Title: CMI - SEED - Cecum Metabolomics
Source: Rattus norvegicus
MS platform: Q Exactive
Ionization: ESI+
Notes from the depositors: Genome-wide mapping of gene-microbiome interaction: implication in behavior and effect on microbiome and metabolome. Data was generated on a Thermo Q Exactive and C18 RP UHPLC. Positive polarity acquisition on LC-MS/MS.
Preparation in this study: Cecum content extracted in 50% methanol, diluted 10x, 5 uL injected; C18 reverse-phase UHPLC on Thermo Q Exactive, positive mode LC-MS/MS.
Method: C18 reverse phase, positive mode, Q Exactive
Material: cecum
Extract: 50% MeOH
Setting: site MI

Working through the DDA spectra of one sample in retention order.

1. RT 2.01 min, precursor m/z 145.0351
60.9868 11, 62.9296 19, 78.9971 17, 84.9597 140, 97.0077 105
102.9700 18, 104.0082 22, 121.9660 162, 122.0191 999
Not annotated.

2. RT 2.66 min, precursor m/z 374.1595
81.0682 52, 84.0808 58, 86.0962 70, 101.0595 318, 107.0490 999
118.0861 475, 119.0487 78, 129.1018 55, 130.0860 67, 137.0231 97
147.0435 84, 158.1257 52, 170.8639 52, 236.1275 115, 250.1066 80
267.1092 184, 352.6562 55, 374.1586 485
Tentative composition C20H24NO6+. Estimated probability 0.68.
Peak assignments: 374.1586 precursor; 267.1092 C13H17NO5+•; 250.1066 C13H16NO4+; 236.1275 C13H18NO3+; 147.0435 C9H7O2+; 137.0231 C7H5O3+; 130.0860 C6H12NO2+; 119.0487 C8H7O+; 118.0861 C5H12NO2+; 107.0490 C7H7O+; 101.0595 C5H9O2+; 86.0962 C5H12N+; 84.0808 C5H10N+

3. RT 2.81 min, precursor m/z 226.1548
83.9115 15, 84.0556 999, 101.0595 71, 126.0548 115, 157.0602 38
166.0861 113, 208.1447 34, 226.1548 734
Formula only (level 4): C11H19N3O2, [M+H]+.
Peak assignments: 226.1548 precursor; 166.0861 C9H12NO2+; 126.0548 C6H8NO2+; 101.0595 C5H9O2+; 84.0556 C3H6N3+

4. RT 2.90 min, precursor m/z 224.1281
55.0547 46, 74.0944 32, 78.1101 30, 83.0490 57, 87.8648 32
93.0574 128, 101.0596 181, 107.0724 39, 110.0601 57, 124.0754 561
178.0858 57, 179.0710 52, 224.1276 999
Composition C12H18NO3+; not identified further. Estimated probability 1.00.
Peak assignments: 224.1276 precursor; 178.0858 C10H12NO2+; 124.0754 C7H10NO+; 110.0601 C6H8NO+; 101.0596 C5H9O2+; 93.0574 C6H7N+•; 83.0490 C5H7O+; 55.0547 C4H7+

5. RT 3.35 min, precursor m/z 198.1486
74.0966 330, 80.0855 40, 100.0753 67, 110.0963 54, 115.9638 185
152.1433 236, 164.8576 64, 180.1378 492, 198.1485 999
Composition C11H20NO2+; not identified further. Estimated probability 0.99.
Peak assignments: 198.1485 precursor; 180.1378 C11H18NO+; 152.1433 C10H18N+; 110.0963 C7H12N+; 100.0753 C5H10NO+; 74.0966 C4H12N+

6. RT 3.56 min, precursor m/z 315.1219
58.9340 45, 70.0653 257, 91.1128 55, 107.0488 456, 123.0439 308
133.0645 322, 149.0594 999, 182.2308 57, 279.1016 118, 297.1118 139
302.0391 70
C18H19O5+ fits the precursor and fragments; [M+H]+ of C18H18O5. Structure not assigned.
Peak assignments: 297.1118 C18H17O4+; 279.1016 C18H15O3+; 149.0594 C9H9O2+; 133.0645 C9H9O+; 123.0439 C7H7O2+; 107.0488 C7H7O+

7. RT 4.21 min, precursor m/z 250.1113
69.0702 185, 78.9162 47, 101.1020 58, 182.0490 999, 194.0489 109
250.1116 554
C11H16N5S+; most likely C11H15N5S as [M+H]+. No structure assigned. Estimated probability 0.97.
Chance of each structure for C11H15N5S [M+H]+: 0.22 N-(3-methylbut-2-enyl)-2-methylsulfanyl-7H-purin-6-amine, CSc1nc(NCC=C(C)C)c2[nH]cnc2n1; 0.78 not listed
Peak assignments: 250.1116 precursor; 194.0489 C7H8N5S+; 182.0490 C6H8N5S+; 69.0702 C5H9+

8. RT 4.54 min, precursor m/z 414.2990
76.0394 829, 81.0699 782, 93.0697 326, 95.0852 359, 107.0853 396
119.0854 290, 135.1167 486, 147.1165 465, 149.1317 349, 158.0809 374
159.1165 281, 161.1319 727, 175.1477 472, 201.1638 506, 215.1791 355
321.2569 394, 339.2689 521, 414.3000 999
Composition C26H40NO3+; not identified further. Likely class: Steroids and steroid derivatives. Estimated probability 1.00.
Peak assignments: 414.3000 precursor; 339.2689 C24H35O+; 321.2569 C24H33+; 215.1791 C16H23+; 201.1638 C15H21+; 175.1477 C13H19+; 161.1319 C12H17+; 159.1165 C12H15+; 158.0809 C7H12NO3+; 149.1317 C11H17+; 147.1165 C11H15+; 135.1167 C10H15+; 119.0854 C9H11+; 107.0853 C8H11+; 95.0852 C7H11+; 93.0697 C7H9+; 81.0699 C6H9+; 76.0394 C2H6NO2+

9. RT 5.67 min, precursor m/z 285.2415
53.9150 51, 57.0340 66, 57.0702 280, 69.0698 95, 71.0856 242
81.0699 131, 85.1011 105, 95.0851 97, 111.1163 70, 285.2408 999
Composition C17H33O3+; not identified further. Likely class: Glycerolipids. Estimated probability 1.00.
Peak assignments: 285.2408 precursor; 111.1163 C8H15+; 95.0851 C7H11+; 85.1011 C6H13+; 81.0699 C6H9+; 71.0856 C5H11+; 69.0698 C5H9+; 57.0702 C4H9+; 57.0340 C3H5O+

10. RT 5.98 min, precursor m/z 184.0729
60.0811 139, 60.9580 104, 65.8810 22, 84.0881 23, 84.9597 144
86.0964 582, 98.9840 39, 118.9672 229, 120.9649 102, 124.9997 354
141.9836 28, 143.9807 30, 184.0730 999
Composition C5H15NO4P+; not identified further. Likely class: Organonitrogen compounds. Estimated probability 1.00.
Peak assignments: 184.0730 precursor; 124.9997 C2H6O4P+; 98.9840 H4O4P+; 86.0964 C5H12N+; 60.0811 C3H10N+

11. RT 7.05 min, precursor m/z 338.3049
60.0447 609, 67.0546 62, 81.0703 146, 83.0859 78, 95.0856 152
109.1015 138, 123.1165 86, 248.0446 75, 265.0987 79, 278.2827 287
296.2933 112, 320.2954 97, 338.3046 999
Composition C21H40NO2+; not identified further. Estimated probability 1.00.
Peak assignments: 338.3046 precursor; 320.2954 C21H38NO+; 296.2933 C19H38NO+; 278.2827 C19H36N+; 123.1165 C9H15+; 109.1015 C8H13+; 95.0856 C7H11+; 83.0859 C6H11+; 81.0703 C6H9+; 67.0546 C5H7+; 60.0447 C2H6NO+

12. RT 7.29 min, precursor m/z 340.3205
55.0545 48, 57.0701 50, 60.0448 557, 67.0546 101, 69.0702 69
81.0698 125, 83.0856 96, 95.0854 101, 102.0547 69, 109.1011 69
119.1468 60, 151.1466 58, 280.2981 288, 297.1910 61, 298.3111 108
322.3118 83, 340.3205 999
Composition C21H42NO2+; not identified further. Likely class: Carboxylic acids and derivatives. Estimated probability 1.00.
Peak assignments: 340.3205 precursor; 298.3111 C19H40NO+; 109.1011 C8H13+; 102.0547 C4H8NO2+; 95.0854 C7H11+; 83.0856 C6H11+; 81.0698 C6H9+; 69.0702 C5H9+; 67.0546 C5H7+; 60.0448 C2H6NO+; 57.0701 C4H9+; 55.0545 C4H7+

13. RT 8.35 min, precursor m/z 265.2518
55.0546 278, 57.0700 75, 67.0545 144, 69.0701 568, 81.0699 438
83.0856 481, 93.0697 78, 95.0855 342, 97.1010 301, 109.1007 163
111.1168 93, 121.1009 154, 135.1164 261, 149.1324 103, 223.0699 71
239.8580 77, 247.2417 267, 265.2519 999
Composition C18H33O+; not identified further. Likely class: Fatty Acyls. Estimated probability 1.00.
Peak assignments: 265.2519 precursor; 247.2417 C18H31+; 149.1324 C11H17+; 135.1164 C10H15+; 121.1009 C9H13+; 111.1168 C8H15+; 109.1007 C8H13+; 97.1010 C7H13+; 95.0855 C7H11+; 93.0697 C7H9+; 83.0856 C6H11+; 81.0699 C6H9+; 69.0701 C5H9+; 67.0545 C5H7+; 57.0700 C4H9+; 55.0546 C4H7+
